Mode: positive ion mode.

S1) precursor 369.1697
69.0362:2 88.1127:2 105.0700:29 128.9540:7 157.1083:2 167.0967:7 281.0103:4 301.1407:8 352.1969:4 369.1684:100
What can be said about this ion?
Ion formula C22H25O5+; adduct and structure open. This ion alone may not settle the call. Confidence 0.95. Retention 33 s.
Assigned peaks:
- 369.1684: precursor
- 301.1407: C18H21O4+ loss of C4H4O
- 105.0700: C8H9+

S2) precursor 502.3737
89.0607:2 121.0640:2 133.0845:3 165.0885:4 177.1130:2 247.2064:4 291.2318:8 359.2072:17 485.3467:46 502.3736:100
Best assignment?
Likely formula C27H48O7 ([M+NH4]+, ion C27H52NO7+). Likely class: Benzene and substituted derivatives. Confidence 0.90. Retention 87 s.
Possible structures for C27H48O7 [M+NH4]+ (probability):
- 13% CCCCCCC(C)(C)c1ccc(OCCOCCOCCOCCOCCOCCO)cc1
- 12% CCCCCCCCCc1ccc(OCCOCCOCCOCCOCCOCCO)cc1
- 75% other
Assigned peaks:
- 502.3736: precursor
- 485.3467: C27H49O7+ loss of NH3
- 359.2072: C18H31O7+ loss of C9H21N
- 247.2064: C17H27O+
- 121.0640: C8H9O+

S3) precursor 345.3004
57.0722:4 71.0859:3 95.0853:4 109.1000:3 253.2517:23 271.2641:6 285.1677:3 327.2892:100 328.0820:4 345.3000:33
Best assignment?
Ion formula C20H41O4+; adduct and structure open. Likely class: Glycerolipids. Confidence 1.00. Retention 188 s.
Assigned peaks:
- 345.3000: precursor
- 327.2892: C20H39O3+ loss of H2O
- 271.2641: C17H35O2+ loss of C3H6O2
- 253.2517: C17H33O+ loss of C3H8O3
- 95.0853: C7H11+

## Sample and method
Sample metadata: run type: standard; material: lipid standards; method: reversed-phase LC-MS QTOF positive mode
Title: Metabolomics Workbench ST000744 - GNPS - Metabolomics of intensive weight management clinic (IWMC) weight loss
Tags: Metabolomics Workbench, ST000744, MS analysis
Accession: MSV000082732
